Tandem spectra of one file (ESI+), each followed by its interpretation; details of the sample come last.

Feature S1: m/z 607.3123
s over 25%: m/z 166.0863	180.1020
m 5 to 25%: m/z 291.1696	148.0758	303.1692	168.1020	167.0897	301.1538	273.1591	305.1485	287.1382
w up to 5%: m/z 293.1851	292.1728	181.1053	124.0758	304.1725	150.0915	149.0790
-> Ion formula C33H43N4O7+; adduct and structure open. Observed at 4.0 min.
Peaks: m/z 148.0758 C9H10NO+; m/z 166.0863 C9H12NO2+; m/z 168.1020 C9H14NO2+; m/z 180.1020 C10H14NO2+; m/z 273.1591 C16H21N2O2+; m/z 287.1382 C16H19N2O3+; m/z 291.1696 C16H23N2O3+; m/z 293.1851 C16H25N2O3+; m/z 301.1538 C17H21N2O3+; m/z 303.1692 C17H23N2O3+; m/z 305.1485 C16H21N2O4+

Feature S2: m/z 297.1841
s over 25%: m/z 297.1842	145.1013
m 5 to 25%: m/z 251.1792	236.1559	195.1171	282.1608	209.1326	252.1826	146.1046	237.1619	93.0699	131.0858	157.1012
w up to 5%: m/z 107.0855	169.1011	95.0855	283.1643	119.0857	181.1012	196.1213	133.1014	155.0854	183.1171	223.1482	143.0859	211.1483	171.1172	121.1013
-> Ion formula C20H25O2+; adduct and structure open. Class: Prenol lipids. Observed at 4.0 min.
Peaks: m/z 93.0699 C7H9+; m/z 95.0855 C7H11+; m/z 107.0855 C8H11+; m/z 119.0857 C9H11+; m/z 131.0858 C10H11+; m/z 133.1014 C10H13+; m/z 143.0859 C11H11+; m/z 145.1013 C11H13+; m/z 155.0854 C12H11+; m/z 157.1012 C12H13+; m/z 169.1011 C13H13+; m/z 181.1012 C14H13+; m/z 183.1171 C14H15+; m/z 195.1171 C15H15+; m/z 209.1326 C16H17+ (loss of C4H8O2); m/z 223.1482 C17H19+ (loss of C3H6O2); m/z 236.1559 C18H20+•; m/z 251.1792 C19H23+ (loss of CH2O2); m/z 282.1608 C19H22O2+•; m/z 297.1842 C20H25O2+ (precursor)

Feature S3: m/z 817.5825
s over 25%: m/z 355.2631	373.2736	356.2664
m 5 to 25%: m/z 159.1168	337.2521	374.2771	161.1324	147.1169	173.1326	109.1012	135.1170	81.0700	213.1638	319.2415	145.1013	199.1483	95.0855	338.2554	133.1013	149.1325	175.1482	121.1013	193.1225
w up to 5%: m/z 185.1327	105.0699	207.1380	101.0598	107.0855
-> Ion formula C48H81O10+; adduct and structure open. Class: Steroids and steroid derivatives. Observed at 4.0 min.
Peaks: m/z 81.0700 C6H9+; m/z 95.0855 C7H11+; m/z 101.0598 C5H9O2+; m/z 105.0699 C8H9+; m/z 107.0855 C8H11+; m/z 109.1012 C8H13+; m/z 121.1013 C9H13+; m/z 133.1013 C10H13+; m/z 135.1170 C10H15+; m/z 145.1013 C11H13+; m/z 147.1169 C11H15+; m/z 149.1325 C11H17+; m/z 159.1168 C12H15+; m/z 161.1324 C12H17+; m/z 173.1326 C13H17+; m/z 175.1482 C13H19+; m/z 185.1327 C14H17+; m/z 193.1225 C12H17O2+; m/z 199.1483 C15H19+; m/z 207.1380 C13H19O2+; m/z 213.1638 C16H21+; m/z 319.2415 C24H31+; m/z 337.2521 C24H33O+; m/z 355.2631 C24H35O2+; m/z 373.2736 C24H37O3+
Ranked candidates for C24H40O5 [2M+H]+: Muricholic acid, CC(CCC(=O)O)C1CCC2C3C(O)C(O)C4CC(O)CCC4(C)C3CCC12C, p=30%; other, p=70%

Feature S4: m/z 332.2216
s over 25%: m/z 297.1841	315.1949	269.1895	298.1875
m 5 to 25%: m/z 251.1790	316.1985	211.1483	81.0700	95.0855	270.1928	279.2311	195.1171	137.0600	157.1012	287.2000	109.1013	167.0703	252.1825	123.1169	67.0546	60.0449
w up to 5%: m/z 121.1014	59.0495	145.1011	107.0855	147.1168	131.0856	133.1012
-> Likely formula C20H26O3 ([M+NH4]+, ion C20H30NO3+). Observed at 4.0 min.
Peaks: m/z 59.0495 C3H7O+; m/z 67.0546 C5H7+; m/z 81.0700 C6H9+; m/z 95.0855 C7H11+; m/z 109.1013 C8H13+; m/z 121.1014 C9H13+; m/z 123.1169 C9H15+; m/z 137.0600 C8H9O2+; m/z 157.1012 C12H13+; m/z 167.0703 C9H11O3+; m/z 211.1483 C16H19+; m/z 251.1790 C19H23+ (loss of CH7NO3); m/z 269.1895 C19H25O+ (loss of CH5NO2); m/z 287.2000 C19H27O2+ (loss of CH3NO); m/z 297.1841 C20H25O2+ (loss of H2O + NH3); m/z 315.1949 C20H27O3+ (loss of NH3)

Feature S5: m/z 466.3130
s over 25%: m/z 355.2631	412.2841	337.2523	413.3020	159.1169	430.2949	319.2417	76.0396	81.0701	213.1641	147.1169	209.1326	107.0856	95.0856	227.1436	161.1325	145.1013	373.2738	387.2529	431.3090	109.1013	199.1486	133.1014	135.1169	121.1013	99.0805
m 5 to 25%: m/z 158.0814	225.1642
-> [M+H]+ of C26H43NO6. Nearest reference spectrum glycocholic acid, CC(CCC(O)=NCC(=O)O)C1CCC2C3C(O)CC4CC(O)CCC4(C)C3CC(O)C12C; the fit is partial, so an isomer is as likely. Observed at 3.9 min.
Peaks: m/z 76.0396 C2H6NO2+; m/z 81.0701 C6H9+; m/z 95.0856 C7H11+; m/z 107.0856 C8H11+; m/z 109.1013 C8H13+; m/z 121.1013 C9H13+; m/z 133.1014 C10H13+; m/z 135.1169 C10H15+; m/z 145.1013 C11H13+; m/z 147.1169 C11H15+; m/z 158.0814 C7H12NO3+; m/z 159.1169 C12H15+; m/z 161.1325 C12H17+; m/z 199.1486 C15H19+; m/z 209.1326 C16H17+; m/z 213.1641 C16H21+; m/z 225.1642 C17H21+; m/z 227.1436 C16H19O+; m/z 319.2417 C24H31+; m/z 337.2523 C24H33O+; m/z 355.2631 C24H35O2+; m/z 412.2841 C26H38NO3+ (loss of 3 H2O); m/z 430.2949 C26H40NO4+ (loss of 2 H2O)

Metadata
Sample origin: Mus musculus
Acquired on: Q-Exactive
Study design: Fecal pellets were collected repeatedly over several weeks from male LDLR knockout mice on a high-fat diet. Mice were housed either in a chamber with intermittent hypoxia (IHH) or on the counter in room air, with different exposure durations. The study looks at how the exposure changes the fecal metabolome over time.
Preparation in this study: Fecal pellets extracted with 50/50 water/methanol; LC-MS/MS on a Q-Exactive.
Sample metadata: genotype: LDLR knockout; dose: 8 weeks; material: feces; cage: 3; setting: On counter; time: collection 3; extract: 50/50 water/methanol; treatment: room air control; latitude and longitude as deposited: 32.84 N, 117.26 W; medium: high-fat diet
Project: Mouse Fecal Metabolites
